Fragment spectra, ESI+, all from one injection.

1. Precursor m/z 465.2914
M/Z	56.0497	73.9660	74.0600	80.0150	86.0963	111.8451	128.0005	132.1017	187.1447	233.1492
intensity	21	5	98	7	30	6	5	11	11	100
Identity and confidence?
The ion is C20H41N4O8+. Eluted at 2.5 min.
Fragment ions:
  233.1492 C10H21N2O4+
  187.1447 C9H19N2O2+
  132.1017 C6H14NO2+
  86.0963 C5H12N+
  74.0600 C3H8NO+
  56.0497 C3H6N+

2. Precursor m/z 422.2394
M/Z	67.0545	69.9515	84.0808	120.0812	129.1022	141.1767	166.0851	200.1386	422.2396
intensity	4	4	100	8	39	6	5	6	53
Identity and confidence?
Ion C20H32N5O5+, likely [M+H]+ of C20H31N5O5; structure open. Eluted at 2.5 min.
Fragment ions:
  422.2396 precursor
  200.1386 C9H18N3O2+
  129.1022 C6H13N2O+
  120.0812 C8H10N+
  84.0808 C5H10N+
  67.0545 C5H7+

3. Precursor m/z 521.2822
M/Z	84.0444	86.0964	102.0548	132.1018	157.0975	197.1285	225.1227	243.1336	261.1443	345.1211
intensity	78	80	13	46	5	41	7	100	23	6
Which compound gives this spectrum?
The ion is C22H41N4O10+. Class: Carboxylic acids and derivatives. Eluted at 2.6 min.
Fragment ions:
  261.1443 C11H21N2O5+
  243.1336 C11H19N2O4+
  225.1227 C11H17N2O3+
  197.1285 C10H17N2O2+
  157.0975 C7H13N2O2+
  132.1018 C6H14NO2+
  102.0548 C4H8NO2+
  86.0964 C5H12N+
  84.0444 C4H6NO+

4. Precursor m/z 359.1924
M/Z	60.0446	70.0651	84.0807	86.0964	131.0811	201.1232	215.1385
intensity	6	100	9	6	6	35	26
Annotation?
Ion C15H27N4O6+, likely [M+H]+ of C15H26N4O6; structure open. Eluted at 2.6 min.
Fragment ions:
  215.1385 C10H19N2O3+
  201.1232 C9H17N2O3+
  131.0811 C5H11N2O2+
  86.0964 C5H12N+
  84.0807 C5H10N+
  70.0651 C4H8N+
  60.0446 C2H6NO+

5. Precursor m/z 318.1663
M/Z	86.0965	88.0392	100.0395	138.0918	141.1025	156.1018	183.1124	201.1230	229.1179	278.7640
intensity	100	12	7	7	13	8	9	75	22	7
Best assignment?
Ion C13H24N3O6+, likely [M+H]+ of C13H23N3O6; structure open. Eluted at 2.7 min.
Possible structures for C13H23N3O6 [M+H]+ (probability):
  0.12 Asp-Ile-Ala, CCC(C)C(NC(=O)C(N)CC(=O)O)C(=O)NC(C)C(=O)O
  0.11 Asp-Leu-Ala, CC(C)CC(NC(=O)C(N)CC(=O)O)C(=O)NC(C)C(=O)O
  0.77 other
Fragment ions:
  229.1179 C10H17N2O4+ (loss of C3H7NO2)
  201.1230 C9H17N2O3+
  183.1124 C9H15N2O2+
  156.1018 C8H14NO2+
  141.1025 C7H13N2O+
  138.0918 C8H12NO+
  100.0395 C4H6NO2+
  88.0392 C3H6NO2+
  86.0965 C5H12N+

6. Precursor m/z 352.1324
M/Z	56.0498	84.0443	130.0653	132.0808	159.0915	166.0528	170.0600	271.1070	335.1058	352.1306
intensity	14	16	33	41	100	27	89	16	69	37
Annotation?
The ion is C16H22N3O4S+. Eluted at 2.8 min.
Fragment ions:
  352.1306 precursor
  335.1058 C16H19N2O4S+ (loss of NH3)
  271.1070 C15H15N2O3+ (loss of CH7NOS)
  166.0528 C5H12NO3S+
  159.0915 C10H11N2+
  132.0808 C9H10N+
  130.0653 C9H8N+
  84.0443 C4H6NO+
  56.0498 C3H6N+

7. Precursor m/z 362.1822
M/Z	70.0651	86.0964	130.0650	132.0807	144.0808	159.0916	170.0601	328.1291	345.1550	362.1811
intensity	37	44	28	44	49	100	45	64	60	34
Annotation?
Ion C17H24N5O4+, likely [M+H]+ of C17H23N5O4; structure open. Eluted at 2.8 min.
Possible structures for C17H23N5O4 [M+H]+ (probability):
  0.22 NC(=O)NCCCC(NC(=O)C(N)Cc1c[nH]c2ccccc12)C(=O)O (in silico)
  0.78 other
Fragment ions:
  362.1811 precursor
  345.1550 C17H21N4O4+ (loss of NH3)
  170.0601 C11H8NO+
  159.0916 C10H11N2+
  144.0808 C10H10N+
  132.0807 C9H10N+
  130.0650 C9H8N+
  86.0964 C5H12N+
  70.0651 C4H8N+

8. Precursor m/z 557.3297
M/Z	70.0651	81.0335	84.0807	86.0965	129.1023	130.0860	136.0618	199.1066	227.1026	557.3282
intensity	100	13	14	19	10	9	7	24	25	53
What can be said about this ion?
Ion C25H45N6O8+, likely [M+H]+ of C25H44N6O8; structure open. Class: Polypeptides. Eluted at 2.8 min.
Fragment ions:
  557.3282 precursor
  227.1026 C10H15N2O4+
  199.1066 C7H13N5O2+•
  136.0618 C5H6N5+
  130.0860 C6H12NO2+
  129.1023 C6H13N2O+
  86.0965 C5H12N+
  84.0807 C5H10N+
  81.0335 C5H5O+
  70.0651 C4H8N+

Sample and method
Organism or sample type: Homo sapiens
Instrument: Q Exactive
Sample: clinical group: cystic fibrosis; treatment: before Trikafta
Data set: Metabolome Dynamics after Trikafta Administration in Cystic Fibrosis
